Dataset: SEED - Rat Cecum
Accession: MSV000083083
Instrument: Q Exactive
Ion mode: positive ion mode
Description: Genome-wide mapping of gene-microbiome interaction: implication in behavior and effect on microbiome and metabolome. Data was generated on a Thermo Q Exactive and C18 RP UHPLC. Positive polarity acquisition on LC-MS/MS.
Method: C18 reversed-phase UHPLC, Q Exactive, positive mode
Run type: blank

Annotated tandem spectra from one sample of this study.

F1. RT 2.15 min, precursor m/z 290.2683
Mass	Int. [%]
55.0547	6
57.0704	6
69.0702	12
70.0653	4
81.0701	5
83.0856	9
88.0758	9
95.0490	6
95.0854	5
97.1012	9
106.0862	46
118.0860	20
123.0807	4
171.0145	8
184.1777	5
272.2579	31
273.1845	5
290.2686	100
Ion C16H36NO3+, likely [M+H]+ of C16H35NO3; structure open. Confidence 0.90.
Candidates for C16H35NO3 [M+H]+, with the chance of each: 1-[bis(2-hydroxyethyl)amino]dodecan-2-ol, CCCCCCCCCCC(O)CN(CCO)CCO: 14% | none of these: 86%
Assigned peaks: 55.0547 C4H7+ | 57.0704 C4H9+ | 69.0702 C5H9+ | 70.0653 C4H8N+ | 81.0701 C6H9+ | 83.0856 C6H11+ | 88.0758 C4H10NO+ | 95.0490 C6H7O+ (C10H29NO2 lost) | 95.0854 C7H11+ (C9H25NO3 lost) | 97.1012 C7H13+ (C9H23NO3 lost) | 106.0862 C4H12NO2+ (C12H24O lost) | 118.0860 C5H12NO2+ (C11H24O lost) | 123.0807 C8H11O+ (C8H25NO2 lost) | 272.2579 C16H34NO2+ (H2O lost) | 290.2686 precursor

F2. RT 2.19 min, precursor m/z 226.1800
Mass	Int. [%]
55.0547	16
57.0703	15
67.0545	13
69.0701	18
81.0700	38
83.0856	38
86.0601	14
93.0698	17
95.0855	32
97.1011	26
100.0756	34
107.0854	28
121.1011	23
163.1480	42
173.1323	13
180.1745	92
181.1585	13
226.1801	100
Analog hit: FA 13:1;O2 | [M+H-H2O]+ | delta -0.9840 | +HN -O. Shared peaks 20, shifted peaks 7. Ion formula C13H24NO2+. Suggests O replaced by NH (such as acid to amide). The scaffold is a hypothesis.
Assigned peaks: 55.0547 C4H7+ (C9H17NO2 lost) | 57.0703 C4H9+ (C9H15NO2 lost) | 67.0545 C5H7+ (C8H17NO2 lost) | 69.0701 C5H9+ (C8H15NO2 lost) | 81.0700 C6H9+ (C7H15NO2 lost) | 83.0856 C6H11+ (C7H13NO2 lost) | 93.0698 C7H9+ (C6H15NO2 lost) | 95.0855 C7H11+ (C6H13NO2 lost) | 97.1011 C7H13+ (C6H11NO2 lost) | 100.0756 C5H10NO+ (C8H14O lost) | 107.0854 C8H11+ (C5H13NO2 lost) | 121.1011 C9H13+ (C4H11NO2 lost) | 163.1480 C12H19+ (CH5NO2 lost) | 180.1745 C12H22N+ (CH2O2 lost) | 181.1585 C12H21O+ (CH3NO lost) | 226.1801 precursor

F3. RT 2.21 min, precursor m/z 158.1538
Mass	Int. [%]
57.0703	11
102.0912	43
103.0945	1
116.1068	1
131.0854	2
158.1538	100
Ion C9H20NO+, likely [M+H]+ of C9H19NO; structure open. Confidence 0.98.
Assigned peaks: 57.0703 C4H9+ (C5H11NO lost) | 102.0912 C5H12NO+ (C4H8 lost) | 158.1538 precursor

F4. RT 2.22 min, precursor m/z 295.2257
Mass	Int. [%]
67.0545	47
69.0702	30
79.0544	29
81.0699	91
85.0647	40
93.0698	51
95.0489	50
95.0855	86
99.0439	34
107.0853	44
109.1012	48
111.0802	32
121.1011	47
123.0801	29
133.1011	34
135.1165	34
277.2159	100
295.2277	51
Composition C18H31O3+; not identified further. Confidence 1.00.
Assigned peaks: 67.0545 C5H7+ | 69.0702 C5H9+ | 79.0544 C6H7+ | 81.0699 C6H9+ | 85.0647 C5H9O+ | 93.0698 C7H9+ | 95.0489 C6H7O+ | 95.0855 C7H11+ | 99.0439 C5H7O2+ (C13H24O lost) | 107.0853 C8H11+ (C10H20O3 lost) | 109.1012 C8H13+ (C10H18O3 lost) | 111.0802 C7H11O+ (C11H20O2 lost) | 121.1011 C9H13+ (C9H18O3 lost) | 123.0801 C8H11O+ (C10H20O2 lost) | 133.1011 C10H13+ (C8H18O3 lost) | 135.1165 C10H15+ (C8H16O3 lost) | 277.2159 C18H29O2+ (H2O lost) | 295.2277 precursor

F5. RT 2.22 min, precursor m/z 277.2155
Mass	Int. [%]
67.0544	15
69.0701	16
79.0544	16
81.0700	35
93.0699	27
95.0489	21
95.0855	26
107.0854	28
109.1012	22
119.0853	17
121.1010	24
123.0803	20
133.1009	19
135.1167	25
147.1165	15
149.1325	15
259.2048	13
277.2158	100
Composition C18H29O2+; not identified further. Confidence 1.00. Possibly an in-source product of F4.
Assigned peaks: 67.0544 C5H7+ | 69.0701 C5H9+ | 79.0544 C6H7+ (C12H22O2 lost) | 81.0700 C6H9+ (C12H20O2 lost) | 93.0699 C7H9+ (C11H20O2 lost) | 95.0489 C6H7O+ (C12H22O lost) | 95.0855 C7H11+ (C11H18O2 lost) | 107.0854 C8H11+ (C10H18O2 lost) | 109.1012 C8H13+ (C10H16O2 lost) | 119.0853 C9H11+ (C9H18O2 lost) | 121.1010 C9H13+ (C9H16O2 lost) | 123.0803 C8H11O+ (C10H18O lost) | 133.1009 C10H13+ (C8H16O2 lost) | 135.1167 C10H15+ (C8H14O2 lost) | 147.1165 C11H15+ (C7H14O2 lost) | 149.1325 C11H17+ (C7H12O2 lost) | 259.2048 C18H27O+ (H2O lost) | 277.2158 precursor

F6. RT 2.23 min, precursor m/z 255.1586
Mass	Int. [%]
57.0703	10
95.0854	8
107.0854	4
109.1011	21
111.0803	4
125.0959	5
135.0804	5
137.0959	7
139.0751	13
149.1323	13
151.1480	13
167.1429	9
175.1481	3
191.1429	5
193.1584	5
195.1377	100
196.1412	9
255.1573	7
Composition C14H23O4+; not identified further. Confidence 0.99.
Assigned peaks: 57.0703 C4H9+ (C10H14O4 lost) | 95.0854 C7H11+ (C7H12O4 lost) | 109.1011 C8H13+ (C6H10O4 lost) | 111.0803 C7H11O+ (C7H12O3 lost) | 125.0959 C8H13O+ (C6H10O3 lost) | 135.0804 C9H11O+ (C5H12O3 lost) | 137.0959 C9H13O+ (C5H10O3 lost) | 139.0751 C8H11O2+ (C6H12O2 lost) | 149.1323 C11H17+ (C3H6O4 lost) | 151.1480 C11H19+ (C3H4O4 lost) | 167.1429 C11H19O+ (C3H4O3 lost) | 191.1429 C13H19O+ (CH2O2 + H2O lost) | 193.1584 C13H21O+ (CH2O3 lost) | 195.1377 C12H19O2+ (C2H4O2 lost) | 255.1573 precursor

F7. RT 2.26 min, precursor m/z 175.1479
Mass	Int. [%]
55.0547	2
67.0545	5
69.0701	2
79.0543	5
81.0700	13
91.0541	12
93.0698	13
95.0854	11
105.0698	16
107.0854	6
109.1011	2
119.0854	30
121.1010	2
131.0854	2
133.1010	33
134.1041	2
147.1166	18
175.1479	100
Composition C13H19+; not identified further. May be an in-source fragment. Confidence 1.00.
Assigned peaks: 55.0547 C4H7+ (C9H12 lost) | 67.0545 C5H7+ (C8H12 lost) | 69.0701 C5H9+ (C8H10 lost) | 79.0543 C6H7+ (C7H12 lost) | 81.0700 C6H9+ (C7H10 lost) | 91.0541 C7H7+ (C6H12 lost) | 93.0698 C7H9+ (C6H10 lost) | 95.0854 C7H11+ (C6H8 lost) | 105.0698 C8H9+ (C5H10 lost) | 107.0854 C8H11+ (C5H8 lost) | 109.1011 C8H13+ (C5H6 lost) | 119.0854 C9H11+ (C4H8 lost) | 121.1010 C9H13+ (C4H6 lost) | 131.0854 C10H11+ (C3H8 lost) | 133.1010 C10H13+ (C3H6 lost) | 147.1166 C11H15+ (C2H4 lost) | 175.1479 precursor

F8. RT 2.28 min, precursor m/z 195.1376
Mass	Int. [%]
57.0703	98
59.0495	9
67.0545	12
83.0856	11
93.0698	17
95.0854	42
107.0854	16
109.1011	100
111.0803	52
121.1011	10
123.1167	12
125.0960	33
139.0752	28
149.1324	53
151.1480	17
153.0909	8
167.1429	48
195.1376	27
Composition C12H19O2+; not identified further. Confidence 1.00. Possibly an in-source product of F6.
Assigned peaks: 57.0703 C4H9+ (C8H10O2 lost) | 59.0495 C3H7O+ (C9H12O lost) | 67.0545 C5H7+ (C7H12O2 lost) | 83.0856 C6H11+ (C6H8O2 lost) | 93.0698 C7H9+ (C5H10O2 lost) | 95.0854 C7H11+ (C5H8O2 lost) | 107.0854 C8H11+ (C4H8O2 lost) | 109.1011 C8H13+ (C4H6O2 lost) | 111.0803 C7H11O+ (C5H8O lost) | 121.1011 C9H13+ (C3H6O2 lost) | 123.1167 C9H15+ (C3H4O2 lost) | 125.0960 C8H13O+ (C4H6O lost) | 139.0752 C8H11O2+ (C4H8 lost) | 149.1324 C11H17+ (CH2O2 lost) | 151.1480 C11H19+ (CO2 lost) | 153.0909 C9H13O2+ (C3H6 lost) | 167.1429 C11H19O+ (CO lost) | 195.1376 precursor

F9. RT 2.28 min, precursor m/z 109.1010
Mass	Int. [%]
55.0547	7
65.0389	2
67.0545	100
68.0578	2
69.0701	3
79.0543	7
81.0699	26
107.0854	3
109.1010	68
Composition C8H13+; not identified further. May be an in-source fragment. Confidence 1.00. Possibly an in-source product of F4.
Assigned peaks: 55.0547 C4H7+ (C4H6 lost) | 67.0545 C5H7+ (C3H6 lost) | 79.0543 C6H7+ (C2H6 lost) | 81.0699 C6H9+ (C2H4 lost) | 109.1010 precursor

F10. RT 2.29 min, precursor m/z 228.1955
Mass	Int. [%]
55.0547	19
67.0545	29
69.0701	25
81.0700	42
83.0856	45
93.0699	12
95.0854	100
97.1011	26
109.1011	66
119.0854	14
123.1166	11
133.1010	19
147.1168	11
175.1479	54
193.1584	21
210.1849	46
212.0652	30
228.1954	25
Composition C13H26NO2+; not identified further. Confidence 1.00.
Assigned peaks: 55.0547 C4H7+ (C9H19NO2 lost) | 67.0545 C5H7+ (C8H19NO2 lost) | 69.0701 C5H9+ (C8H17NO2 lost) | 81.0700 C6H9+ (C7H17NO2 lost) | 83.0856 C6H11+ (C7H15NO2 lost) | 93.0699 C7H9+ (C6H17NO2 lost) | 95.0854 C7H11+ (C6H15NO2 lost) | 97.1011 C7H13+ (C6H13NO2 lost) | 109.1011 C8H13+ (C5H13NO2 lost) | 119.0854 C9H11+ (C4H15NO2 lost) | 123.1166 C9H15+ (C4H11NO2 lost) | 133.1010 C10H13+ (C3H13NO2 lost) | 147.1168 C11H15+ (C2H11NO2 lost) | 175.1479 C13H19+ (2 H2O + NH3 lost) | 193.1584 C13H21O+ (H2O + NH3 lost) | 210.1849 C13H24NO+ (H2O lost) | 228.1954 precursor

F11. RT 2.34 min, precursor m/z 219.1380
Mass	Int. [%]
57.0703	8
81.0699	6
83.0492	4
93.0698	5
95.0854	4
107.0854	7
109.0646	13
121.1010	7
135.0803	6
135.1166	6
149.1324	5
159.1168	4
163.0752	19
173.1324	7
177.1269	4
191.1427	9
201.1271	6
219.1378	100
Composition C14H19O2+; not identified further. Confidence 1.00.
Assigned peaks: 57.0703 C4H9+ (C10H10O2 lost) | 81.0699 C6H9+ (C8H10O2 lost) | 83.0492 C5H7O+ (C9H12O lost) | 93.0698 C7H9+ (C7H10O2 lost) | 95.0854 C7H11+ (C7H8O2 lost) | 107.0854 C8H11+ (C6H8O2 lost) | 109.0646 C7H9O+ (C7H10O lost) | 121.1010 C9H13+ (C5H6O2 lost) | 135.0803 C9H11O+ (C5H8O lost) | 135.1166 C10H15+ (C4H4O2 lost) | 149.1324 C11H17+ (C3H2O2 lost) | 159.1168 C12H15+ (C2H4O2 lost) | 163.0752 C10H11O2+ (C4H8 lost) | 173.1324 C13H17+ (CH2O2 lost) | 177.1269 C12H17O+ (C2H2O lost) | 191.1427 C13H19O+ (CO lost) | 201.1271 C14H17O+ (H2O lost) | 219.1378 precursor

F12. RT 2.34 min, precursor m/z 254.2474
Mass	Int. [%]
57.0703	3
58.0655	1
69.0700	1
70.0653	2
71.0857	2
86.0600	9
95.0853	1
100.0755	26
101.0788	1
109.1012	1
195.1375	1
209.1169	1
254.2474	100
Composition C16H32NO+; not identified further. Confidence 0.99.
Assigned peaks: 57.0703 C4H9+ (C12H23NO lost) | 58.0655 C3H8N+ (C13H24O lost) | 70.0653 C4H8N+ (C12H24O lost) | 71.0857 C5H11+ (C11H21NO lost) | 86.0600 C4H8NO+ (C12H24 lost) | 100.0755 C5H10NO+ (C11H22 lost) | 254.2474 precursor

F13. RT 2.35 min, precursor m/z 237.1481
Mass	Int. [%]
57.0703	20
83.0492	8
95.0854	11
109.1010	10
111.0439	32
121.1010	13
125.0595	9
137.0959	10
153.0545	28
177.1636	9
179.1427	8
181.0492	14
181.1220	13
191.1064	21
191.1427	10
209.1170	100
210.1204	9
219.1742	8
Composition C14H21O3+; not identified further. Confidence 1.00.
Assigned peaks: 57.0703 C4H9+ (C10H12O3 lost) | 83.0492 C5H7O+ (C9H14O2 lost) | 95.0854 C7H11+ (C7H10O3 lost) | 109.1010 C8H13+ (C6H8O3 lost) | 111.0439 C6H7O2+ (C8H14O lost) | 121.1010 C9H13+ (C5H8O3 lost) | 125.0595 C7H9O2+ (C7H12O lost) | 137.0959 C9H13O+ (C5H8O2 lost) | 153.0545 C8H9O3+ (C6H12 lost) | 179.1427 C12H19O+ (C2H2O2 lost) | 181.1220 C11H17O2+ (C3H4O lost) | 191.1064 C12H15O2+ (C2H6O lost) | 191.1427 C13H19O+ (CH2O2 lost) | 209.1170 C12H17O3+ (C2H4 lost)

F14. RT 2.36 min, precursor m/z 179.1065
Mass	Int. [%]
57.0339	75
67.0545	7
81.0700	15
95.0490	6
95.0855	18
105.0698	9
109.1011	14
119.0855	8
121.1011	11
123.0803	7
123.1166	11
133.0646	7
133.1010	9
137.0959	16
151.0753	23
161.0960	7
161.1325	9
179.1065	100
Composition C11H15O2+; not identified further. Confidence 1.00.
Assigned peaks: 57.0339 C3H5O+ (C8H10O lost) | 67.0545 C5H7+ (C6H8O2 lost) | 81.0700 C6H9+ (C5H6O2 lost) | 95.0490 C6H7O+ (C5H8O lost) | 95.0855 C7H11+ (C4H4O2 lost) | 105.0698 C8H9+ (C3H6O2 lost) | 109.1011 C8H13+ (C3H2O2 lost) | 119.0855 C9H11+ (C2H4O2 lost) | 121.1011 C9H13+ (C2H2O2 lost) | 123.0803 C8H11O+ (C3H4O lost) | 123.1166 C9H15+ (C2O2 lost) | 133.0646 C9H9O+ (C2H6O lost) | 133.1010 C10H13+ (CH2O2 lost) | 137.0959 C9H13O+ (C2H2O lost) | 151.0753 C9H11O2+ (C2H4 lost) | 161.0960 C11H13O+ (H2O lost) | 179.1065 precursor

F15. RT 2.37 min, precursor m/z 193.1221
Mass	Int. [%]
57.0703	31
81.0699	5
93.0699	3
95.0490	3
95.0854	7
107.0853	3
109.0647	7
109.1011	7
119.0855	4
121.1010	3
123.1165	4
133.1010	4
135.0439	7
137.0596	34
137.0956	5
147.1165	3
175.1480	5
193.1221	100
Composition C12H17O2+; not identified further. Confidence 0.99.
Assigned peaks: 57.0703 C4H9+ (C8H8O2 lost) | 81.0699 C6H9+ (C6H8O2 lost) | 93.0699 C7H9+ (C5H8O2 lost) | 95.0490 C6H7O+ (C6H10O lost) | 95.0854 C7H11+ (C5H6O2 lost) | 107.0853 C8H11+ (C4H6O2 lost) | 109.0647 C7H9O+ (C5H8O lost) | 109.1011 C8H13+ (C4H4O2 lost) | 119.0855 C9H11+ (C3H6O2 lost) | 121.1010 C9H13+ (C3H4O2 lost) | 123.1165 C9H15+ (C3H2O2 lost) | 133.1010 C10H13+ (C2H4O2 lost) | 135.0439 C8H7O2+ (C4H10 lost) | 137.0596 C8H9O2+ (C4H8 lost) | 137.0956 C9H13O+ (C3H4O lost) | 147.1165 C11H15+ (CH2O2 lost) | 193.1221 precursor

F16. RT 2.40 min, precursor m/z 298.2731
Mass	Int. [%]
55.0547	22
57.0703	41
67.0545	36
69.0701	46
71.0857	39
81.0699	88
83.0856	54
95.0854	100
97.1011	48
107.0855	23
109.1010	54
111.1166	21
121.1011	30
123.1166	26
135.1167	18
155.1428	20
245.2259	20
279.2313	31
Composition C18H36NO2+; not identified further. Confidence 1.00.
Assigned peaks: 55.0547 C4H7+ | 57.0703 C4H9+ | 67.0545 C5H7+ | 69.0701 C5H9+ | 71.0857 C5H11+ | 81.0699 C6H9+ | 83.0856 C6H11+ | 95.0854 C7H11+ | 97.1011 C7H13+ | 107.0855 C8H11+ (C10H25NO2 lost) | 109.1010 C8H13+ (C10H23NO2 lost) | 111.1166 C8H15+ (C10H21NO2 lost) | 121.1011 C9H13+ (C9H23NO2 lost) | 123.1166 C9H15+ (C9H21NO2 lost) | 135.1167 C10H15+ (C8H21NO2 lost) | 155.1428 C10H19O+ (C8H17NO lost) | 245.2259 C18H29+ (2 H2O + NH3 lost)

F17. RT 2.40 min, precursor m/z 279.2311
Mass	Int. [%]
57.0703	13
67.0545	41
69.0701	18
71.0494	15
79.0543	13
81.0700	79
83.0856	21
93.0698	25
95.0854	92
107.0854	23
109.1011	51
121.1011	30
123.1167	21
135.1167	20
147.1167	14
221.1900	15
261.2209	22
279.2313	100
Composition C18H31O2+; not identified further. Class: Fatty Acyls. Confidence 1.00. May be an in-source fragment of F16.
Assigned peaks: 57.0703 C4H9+ | 67.0545 C5H7+ | 69.0701 C5H9+ | 71.0494 C4H7O+ | 79.0543 C6H7+ | 81.0700 C6H9+ (C12H22O2 lost) | 83.0856 C6H11+ (C12H20O2 lost) | 93.0698 C7H9+ (C11H22O2 lost) | 95.0854 C7H11+ (C11H20O2 lost) | 107.0854 C8H11+ (C10H20O2 lost) | 109.1011 C8H13+ (C10H18O2 lost) | 121.1011 C9H13+ (C9H18O2 lost) | 123.1167 C9H15+ (C9H16O2 lost) | 135.1167 C10H15+ (C8H16O2 lost) | 147.1167 C11H15+ (C7H16O2 lost) | 221.1900 C15H25O+ (C3H6O lost) | 261.2209 C18H29O+ (H2O lost) | 279.2313 precursor

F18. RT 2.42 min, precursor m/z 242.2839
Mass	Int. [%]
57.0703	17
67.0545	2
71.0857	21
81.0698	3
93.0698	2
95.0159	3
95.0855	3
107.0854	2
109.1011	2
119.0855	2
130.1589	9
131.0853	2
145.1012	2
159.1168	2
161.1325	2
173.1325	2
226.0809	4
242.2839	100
Composition C16H36N+; not identified further. Confidence 1.00.
Assigned peaks: 57.0703 C4H9+ (C12H27N lost) | 71.0857 C5H11+ (C11H25N lost) | 130.1589 C8H20N+ (C8H16 lost) | 242.2839 precursor

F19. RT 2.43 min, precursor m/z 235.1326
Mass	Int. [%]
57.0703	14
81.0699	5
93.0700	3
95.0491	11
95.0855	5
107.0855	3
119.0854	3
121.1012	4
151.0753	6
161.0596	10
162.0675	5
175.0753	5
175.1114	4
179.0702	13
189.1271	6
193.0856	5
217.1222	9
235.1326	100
Composition C14H19O3+; not identified further. Confidence 1.00.
Assigned peaks: 57.0703 C4H9+ (C10H10O3 lost) | 81.0699 C6H9+ (C8H10O3 lost) | 93.0700 C7H9+ (C7H10O3 lost) | 95.0491 C6H7O+ (C8H12O2 lost) | 95.0855 C7H11+ (C7H8O3 lost) | 107.0855 C8H11+ (C6H8O3 lost) | 119.0854 C9H11+ (C5H8O3 lost) | 121.1012 C9H13+ (C5H6O3 lost) | 151.0753 C9H11O2+ (C5H8O lost) | 161.0596 C10H9O2+ (C4H10O lost) | 162.0675 C10H10O2+• | 175.0753 C11H11O2+ (C3H8O lost) | 175.1114 C12H15O+ (C2H4O2 lost) | 179.0702 C10H11O3+ (C4H8 lost) | 189.1271 C13H17O+ (CH2O2 lost) | 193.0856 C11H13O3+ (C3H6 lost) | 217.1222 C14H17O2+ (H2O lost) | 235.1326 precursor

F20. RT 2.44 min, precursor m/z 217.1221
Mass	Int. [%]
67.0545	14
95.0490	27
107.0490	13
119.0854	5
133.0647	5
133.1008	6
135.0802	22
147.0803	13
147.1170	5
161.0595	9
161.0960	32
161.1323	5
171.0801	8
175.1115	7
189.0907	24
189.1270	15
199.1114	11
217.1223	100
Composition C14H17O2+; not identified further. Confidence 0.99.
Assigned peaks: 67.0545 C5H7+ (C9H10O2 lost) | 95.0490 C6H7O+ (C8H10O lost) | 107.0490 C7H7O+ (C7H10O lost) | 119.0854 C9H11+ (C5H6O2 lost) | 133.0647 C9H9O+ (C5H8O lost) | 133.1008 C10H13+ (C4H4O2 lost) | 135.0802 C9H11O+ (C5H6O lost) | 147.0803 C10H11O+ (C4H6O lost) | 147.1170 C11H15+ (C3H2O2 lost) | 161.0595 C10H9O2+ (C4H8 lost) | 161.0960 C11H13O+ (C3H4O lost) | 161.1323 C12H17+ (C2O2 lost) | 171.0801 C12H11O+ (C2H6O lost) | 175.1115 C12H15O+ (C2H2O lost) | 189.0907 C12H13O2+ (C2H4 lost) | 189.1270 C13H17O+ (CO lost) | 199.1114 C14H15O+ (H2O lost) | 217.1223 precursor
